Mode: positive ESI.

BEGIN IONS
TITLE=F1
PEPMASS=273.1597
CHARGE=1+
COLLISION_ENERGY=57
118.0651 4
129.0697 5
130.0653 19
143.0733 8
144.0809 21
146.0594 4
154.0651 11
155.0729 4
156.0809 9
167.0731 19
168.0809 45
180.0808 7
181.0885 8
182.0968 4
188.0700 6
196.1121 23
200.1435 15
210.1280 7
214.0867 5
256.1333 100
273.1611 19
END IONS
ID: C16H21N2O2+; most likely C16H20N2O2 as [M+H]+. No structure assigned. It comes off at 1.9 min.
Candidates for C16H20N2O2 [M+H]+, with the chance of each: 0.25 CC(C)CC1NC(C(=O)O)Cc2c1[nH]c1ccccc21; 0.06 CCCCC1NC(C(=O)O)Cc2c1[nH]c1ccccc21; 0.04 CC(C)=CCc1[nH]c2ccccc2c1CC(N)C(=O)O; 0.65 not listed
Peak assignments: 129.0697: C10H9+ (C6H12N2O2 lost); 130.0653: C9H8N+ (C7H13NO2 lost); 144.0809: C10H10N+ (C6H11NO2 lost); 154.0651: C11H8N+ (C5H13NO2 lost); 156.0809: C11H10N+ (C5H11NO2 lost); 167.0731: C12H9N+•; 168.0809: C12H10N+ (C4H11NO2 lost); 180.0808: C13H10N+ (C3H11NO2 lost); 196.1121: C14H14N+ (C2H7NO2 lost); 200.1435: C14H18N+ (C2H3NO2 lost); 210.1280: C15H16N+ (CH5NO2 lost); 214.0867: C13H12NO2+ (C3H9N lost); 256.1333: C16H18NO2+ (NH3 lost); 273.1611: C16H21N2O2+ (precursor)

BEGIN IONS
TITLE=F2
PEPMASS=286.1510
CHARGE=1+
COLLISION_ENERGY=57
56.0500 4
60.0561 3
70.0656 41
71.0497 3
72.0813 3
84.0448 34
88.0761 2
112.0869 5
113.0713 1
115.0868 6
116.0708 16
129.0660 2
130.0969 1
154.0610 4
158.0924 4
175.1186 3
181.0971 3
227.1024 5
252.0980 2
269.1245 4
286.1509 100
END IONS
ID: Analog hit: Pyroglutamylisoleucylarginine | CCC(C)C(NC(=O)C1CCC(=O)N1)C(=O)NC(CCCN=C(N)N)C(=O)O | [M+H]+ | delta -113.0841 | -C6H11NO. That gives C11H19N5O4 ([M+H]+). The link is tentative. It comes off at 2.8 min.
Peak assignments: 56.0500: C3H6N+; 70.0656: C4H8N+; 71.0497: C4H7O+; 72.0813: C4H10N+; 84.0448: C4H6NO+; 88.0761: C4H10NO+ (C7H10N4O3 lost); 112.0869: C5H10N3+ (C6H10N2O4 lost); 113.0713: C5H9N2O+ (C6H11N3O3 lost); 115.0868: C5H11N2O+ (C6H9N3O3 lost); 116.0708: C5H10NO2+ (C6H10N4O2 lost); 129.0660: C5H9N2O2+ (C6H11N3O2 lost); 130.0969: C5H12N3O+ (C6H8N2O3 lost); 158.0924: C6H12N3O2+ (C5H8N2O2 lost); 175.1186: C6H15N4O2+ (C5H5NO2 lost); 269.1245: C11H17N4O4+ (NH3 lost); 286.1509: C11H20N5O4+ (precursor)

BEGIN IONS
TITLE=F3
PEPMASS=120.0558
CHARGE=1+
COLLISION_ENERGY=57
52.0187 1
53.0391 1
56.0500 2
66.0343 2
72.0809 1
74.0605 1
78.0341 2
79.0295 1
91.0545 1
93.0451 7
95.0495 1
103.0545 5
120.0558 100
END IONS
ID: C6H6N3+; most likely C6H5N3 as [M+H]+. No structure assigned. It comes off at 1.7 min.
Candidates for C6H5N3 [M+H]+, with the chance of each: 0.13 1H-imidazo[4,5-b]pyridine, c1cnc2nc[nH]c2c1; 0.03 1H-pyrrolo[3,2-b]pyrrol-5-imine, N=C1C=c2[nH]ccc2=N1; 0.84 not listed
Peak assignments: 52.0187: C3H2N+ (C3H4N2 lost); 53.0391: C4H5+ (C2HN3 lost); 66.0343: C4H4N+ (C2H2N2 lost); 78.0341: C5H4N+ (CH2N2 lost); 79.0295: C4H3N2+ (C2H3N lost); 93.0451: C5H5N2+ (HCN lost); 120.0558: C6H6N3+ (precursor)

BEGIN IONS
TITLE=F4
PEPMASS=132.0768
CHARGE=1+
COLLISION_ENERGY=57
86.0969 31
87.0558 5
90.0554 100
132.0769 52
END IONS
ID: Putatively Creatine (C4H9N3O2, [M+H]+): CN(CC(=O)O)C(=N)N. (Carboxylic acids and derivatives). It comes off at 2.6 min.
Peak assignments: 87.0558: C3H7N2O+ (CH3NO lost); 90.0554: C3H8NO2+ (CH2N2 lost); 132.0769: C4H10N3O2+ (precursor)

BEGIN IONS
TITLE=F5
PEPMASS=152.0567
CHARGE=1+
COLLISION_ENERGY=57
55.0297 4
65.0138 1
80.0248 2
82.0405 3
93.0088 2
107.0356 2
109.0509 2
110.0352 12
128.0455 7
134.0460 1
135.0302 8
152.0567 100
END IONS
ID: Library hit: guanine; C5H5N5O; [M+H]+; Nc1nc2nc[nH]c2c(=O)[nH]1. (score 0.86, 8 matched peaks). It comes off at 2.2 min.
Peak assignments: 55.0297: C2H3N2+ (C3H3N3O lost); 65.0138: C3HN2+ (C2H5N3O lost); 80.0248: C3H2N3+ (C2H4N2O lost); 82.0405: C3H4N3+ (C2H2N2O lost); 93.0088: C4HN2O+ (CH5N3 lost); 107.0356: C4H3N4+ (CH3NO lost); 110.0352: C4H4N3O+ (CH2N2 lost); 135.0302: C5H3N4O+ (NH3 lost); 152.0567: C5H6N5O+ (precursor)

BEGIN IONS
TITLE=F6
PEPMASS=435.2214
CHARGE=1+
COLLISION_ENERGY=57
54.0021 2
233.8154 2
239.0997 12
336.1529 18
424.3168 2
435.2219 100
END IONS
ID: C19H32N4NaO6+; most likely C19H32N4O6 as [M+Na]+. No structure assigned. Class: Polypeptides. Another ion of the same compound would help confirm this. It comes off at 1.4 min.
Peak assignments: 239.0997: C6H15N4O6+ (C13H17Na lost); 336.1529: C14H23N3NaO5+ (C5H9NO lost); 435.2219: C19H32N4NaO6+ (precursor)

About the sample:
Instrument: Thermo Q Exactive HF hybrid Orbitrap
Sample metadata: material: bacterial growth medium; run type: medium control; dose: 20 µM; medium: Brain Heart Infusion; treatment: Clonidinehydrochloride
Data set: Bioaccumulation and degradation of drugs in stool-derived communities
